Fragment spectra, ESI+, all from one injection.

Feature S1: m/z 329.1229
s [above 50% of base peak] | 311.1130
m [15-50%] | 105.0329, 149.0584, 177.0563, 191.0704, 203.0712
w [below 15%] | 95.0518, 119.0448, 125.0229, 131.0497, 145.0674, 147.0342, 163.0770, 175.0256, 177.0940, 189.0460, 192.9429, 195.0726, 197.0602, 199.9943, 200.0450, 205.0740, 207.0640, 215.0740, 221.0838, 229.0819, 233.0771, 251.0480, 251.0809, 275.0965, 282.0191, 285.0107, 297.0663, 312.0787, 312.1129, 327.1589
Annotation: The ion is C15H21O8+. Confidence 0.91. Retention time: 88 s.
Peaks:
- 311.1130 C15H19O7+ (loss of H2O)
- 203.0712 C12H11O3+
- 197.0602 C13H9O2+
- 191.0704 C11H11O3+
- 177.0563 C10H9O3+
- 163.0770 C10H11O2+
- 131.0497 C9H7O+
- 125.0229 C6H5O3+
- 105.0329 C7H5O+

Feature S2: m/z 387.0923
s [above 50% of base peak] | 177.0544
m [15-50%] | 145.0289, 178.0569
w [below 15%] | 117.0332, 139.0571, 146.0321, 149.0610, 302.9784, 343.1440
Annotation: Ion C16H19O11+, likely [M+H]+ of C16H18O11; structure open. Confidence 0.93. Retention time: 100 s.
Ranked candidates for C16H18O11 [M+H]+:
- O-Feruloylgalactaric acid, COc1cc(C=CC(=O)OC(C(=O)O)C(O)C(O)C(O)C(=O)O)ccc1O, p=0.30
- something else, p=0.70
Peaks:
- 177.0544 C10H9O3+
- 149.0610 C9H9O2+
- 145.0289 C9H5O2+
- 117.0332 C8H5O+

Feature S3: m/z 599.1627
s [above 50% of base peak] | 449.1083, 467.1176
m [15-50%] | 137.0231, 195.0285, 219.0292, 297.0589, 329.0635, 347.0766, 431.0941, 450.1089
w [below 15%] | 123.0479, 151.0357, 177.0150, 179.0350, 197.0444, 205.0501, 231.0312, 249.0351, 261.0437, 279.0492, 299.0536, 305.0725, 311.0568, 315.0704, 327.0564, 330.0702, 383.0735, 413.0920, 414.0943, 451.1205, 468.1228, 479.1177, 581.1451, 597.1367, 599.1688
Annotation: Ion C26H31O16+, likely [M+H]+ of C26H30O16; structure open. Confidence 0.97. Retention time: 102 s.
Peaks:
- 599.1688 precursor
- 479.1177 C22H23O12+
- 467.1176 C21H23O12+
- 449.1083 C21H21O11+
- 413.0920 C14H21O14+
- 347.0766 C17H15O8+
- 327.0564 C10H15O12+
- 315.0704 C13H15O9+
- 311.0568 C17H11O6+
- 305.0725 C8H17O12+
- 279.0492 C13H11O7+
- 231.0312 C12H7O5+
- 219.0292 C11H7O5+
- 205.0501 C11H9O4+
- 197.0444 C9H9O5+
- 195.0285 C9H7O5+
- 179.0350 C9H7O4+
- 137.0231 C7H5O3+

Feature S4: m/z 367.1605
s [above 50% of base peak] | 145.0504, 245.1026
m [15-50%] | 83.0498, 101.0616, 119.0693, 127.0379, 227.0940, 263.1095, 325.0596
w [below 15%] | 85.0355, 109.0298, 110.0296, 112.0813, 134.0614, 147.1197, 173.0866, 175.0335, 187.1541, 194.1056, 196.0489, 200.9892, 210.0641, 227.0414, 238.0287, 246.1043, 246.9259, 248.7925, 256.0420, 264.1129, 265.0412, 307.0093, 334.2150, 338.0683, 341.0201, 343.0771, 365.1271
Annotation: The ion is C15H27O10+. Confidence 0.95. Retention time: 109 s.
Peaks:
- 245.1026 C11H17O6+
- 227.0414 C6H11O9+
- 200.9892 C3H5O10+
- 145.0504 C6H9O4+
- 109.0298 C6H5O2+
- 83.0498 C5H7O+

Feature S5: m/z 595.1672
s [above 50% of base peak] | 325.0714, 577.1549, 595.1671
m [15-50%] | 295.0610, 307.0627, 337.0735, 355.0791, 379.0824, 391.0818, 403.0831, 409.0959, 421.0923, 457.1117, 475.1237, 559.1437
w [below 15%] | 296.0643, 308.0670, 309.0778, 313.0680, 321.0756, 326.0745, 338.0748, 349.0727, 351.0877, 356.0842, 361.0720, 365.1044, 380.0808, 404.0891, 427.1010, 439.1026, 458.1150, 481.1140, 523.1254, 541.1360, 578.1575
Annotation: Neutral formula C27H30O15 ([M+H]+); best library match Vicenin 2, SMILES c1(O)c(C2OC(CO)C(O)C(O)C2O)c(O)c2c(=O)cc(-c3ccc(O)cc3)oc2c1C1OC(CO)C(O)C(O)C1O. Ambiguous: 5,7-dihydroxy-3-(4-hydroxyphenyl)-6,8-bis[3,4,5-trihydroxy-6-(hydroxymethyl)oxan-2-yl]chromen-4-one (O=c1c(-c2ccc(O)cc2)coc2c(C3OC(CO)C(O)C(O)C3O)c(O)c(C3OC(CO)C(O)C(O)C3O)c(O)c12) fits too. Compound class: Phenylpropanoids and polyketides > Flavonoids. Retention time: 117 s.
Peaks:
- 595.1671 precursor
- 577.1549 C27H29O14+ (loss of H2O)
- 559.1437 C27H27O13+ (loss of 2 H2O)
- 541.1360 C27H25O12+ (loss of 3 H2O)
- 523.1254 C27H23O11+ (loss of H8O4)
- 481.1140 C25H21O10+
- 475.1237 C23H23O11+
- 457.1117 C23H21O10+
- 365.1044 C21H17O6+
- 351.0877 C20H15O6+
- 337.0735 C19H13O6+
- 325.0714 C18H13O6+
- 321.0756 C19H13O5+
- 309.0778 C18H13O5+
- 307.0627 C18H11O5+
- 295.0610 C17H11O5+

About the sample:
Organism: Citrus sinensis
Acquired on: maXis 4G
Preparation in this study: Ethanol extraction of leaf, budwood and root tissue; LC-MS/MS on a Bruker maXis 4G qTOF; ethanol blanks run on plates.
This injection: strain: Ruby Red scion; genotype: rootstock 897 (Cleo x Flying Dragon Trifoliate); health: Non-Survivor; material: Leaf; disease rating: 1; setting: orchard grove; extract: ethanol
Data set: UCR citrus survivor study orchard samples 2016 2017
